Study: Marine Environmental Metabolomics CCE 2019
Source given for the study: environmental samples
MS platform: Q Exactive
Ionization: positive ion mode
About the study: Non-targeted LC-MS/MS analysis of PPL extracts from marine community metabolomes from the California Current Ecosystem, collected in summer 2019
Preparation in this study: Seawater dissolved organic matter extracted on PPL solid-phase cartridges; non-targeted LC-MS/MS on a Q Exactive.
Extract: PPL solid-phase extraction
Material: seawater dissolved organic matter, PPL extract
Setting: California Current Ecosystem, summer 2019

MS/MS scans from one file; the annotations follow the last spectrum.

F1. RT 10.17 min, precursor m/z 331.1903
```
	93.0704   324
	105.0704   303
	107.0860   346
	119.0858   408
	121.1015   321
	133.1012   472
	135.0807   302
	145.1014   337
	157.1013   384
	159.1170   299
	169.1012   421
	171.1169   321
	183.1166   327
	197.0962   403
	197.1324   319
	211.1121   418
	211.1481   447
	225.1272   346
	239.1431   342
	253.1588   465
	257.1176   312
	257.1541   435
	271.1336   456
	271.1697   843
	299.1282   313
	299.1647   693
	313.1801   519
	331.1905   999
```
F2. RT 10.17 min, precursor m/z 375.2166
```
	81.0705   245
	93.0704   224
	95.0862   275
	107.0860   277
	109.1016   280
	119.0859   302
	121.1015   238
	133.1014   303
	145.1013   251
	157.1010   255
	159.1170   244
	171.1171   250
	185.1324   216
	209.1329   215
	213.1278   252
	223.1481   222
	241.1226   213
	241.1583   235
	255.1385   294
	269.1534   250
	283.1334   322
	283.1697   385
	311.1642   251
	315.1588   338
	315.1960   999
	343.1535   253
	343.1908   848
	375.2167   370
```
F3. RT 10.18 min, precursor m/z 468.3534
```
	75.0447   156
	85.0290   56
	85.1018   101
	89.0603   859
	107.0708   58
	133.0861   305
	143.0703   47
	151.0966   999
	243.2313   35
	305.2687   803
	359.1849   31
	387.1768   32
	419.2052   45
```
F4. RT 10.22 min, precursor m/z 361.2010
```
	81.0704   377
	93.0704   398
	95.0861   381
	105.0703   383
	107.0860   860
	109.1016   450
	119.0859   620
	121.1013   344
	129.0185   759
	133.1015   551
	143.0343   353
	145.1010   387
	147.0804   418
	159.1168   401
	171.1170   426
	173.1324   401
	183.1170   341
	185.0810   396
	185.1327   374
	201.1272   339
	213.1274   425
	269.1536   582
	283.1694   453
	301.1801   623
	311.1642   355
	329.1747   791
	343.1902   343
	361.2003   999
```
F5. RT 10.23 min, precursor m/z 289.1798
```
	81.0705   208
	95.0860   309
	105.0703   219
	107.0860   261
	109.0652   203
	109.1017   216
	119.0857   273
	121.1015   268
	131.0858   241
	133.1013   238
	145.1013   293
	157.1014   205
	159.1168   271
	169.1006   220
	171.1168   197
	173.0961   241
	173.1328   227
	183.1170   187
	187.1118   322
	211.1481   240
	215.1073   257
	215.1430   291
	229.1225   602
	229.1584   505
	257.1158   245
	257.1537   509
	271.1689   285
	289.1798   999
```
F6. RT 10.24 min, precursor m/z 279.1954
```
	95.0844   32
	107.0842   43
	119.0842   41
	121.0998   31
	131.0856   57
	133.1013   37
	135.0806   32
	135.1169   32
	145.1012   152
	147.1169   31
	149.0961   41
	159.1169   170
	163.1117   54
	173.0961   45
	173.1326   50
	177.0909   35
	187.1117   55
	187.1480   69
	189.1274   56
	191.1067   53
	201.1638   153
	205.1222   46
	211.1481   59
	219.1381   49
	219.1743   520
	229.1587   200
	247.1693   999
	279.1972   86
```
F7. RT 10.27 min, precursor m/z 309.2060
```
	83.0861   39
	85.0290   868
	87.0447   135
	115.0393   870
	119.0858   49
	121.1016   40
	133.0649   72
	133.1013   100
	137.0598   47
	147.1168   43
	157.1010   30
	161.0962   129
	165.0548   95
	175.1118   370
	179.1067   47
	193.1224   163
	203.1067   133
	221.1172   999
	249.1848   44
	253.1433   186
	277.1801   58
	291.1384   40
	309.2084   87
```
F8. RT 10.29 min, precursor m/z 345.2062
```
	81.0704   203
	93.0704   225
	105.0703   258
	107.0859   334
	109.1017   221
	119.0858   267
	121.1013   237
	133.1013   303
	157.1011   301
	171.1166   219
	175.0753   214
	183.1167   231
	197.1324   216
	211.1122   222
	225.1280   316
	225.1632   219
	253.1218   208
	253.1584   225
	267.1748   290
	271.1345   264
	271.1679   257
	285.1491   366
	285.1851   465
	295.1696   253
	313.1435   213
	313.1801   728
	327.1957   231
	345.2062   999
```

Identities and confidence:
F1 (331.1903): The ion is C20H27O4+.
F2 (375.2166): The ion is C22H31O5+.
F3 (468.3534): Likely formula C23H46O8 ([M+NH4]+, ion C23H50NO8+).
F4 (361.2010): The ion is C21H29O5+.
F5 (289.1798): The ion is C18H25O3+.
F6 (279.1954): The ion is C17H27O3+.
F7 (309.2060): Likely formula C18H28O4 ([M+H]+, ion C18H29O4+).
F8 (345.2062): The ion is C21H29O4+.
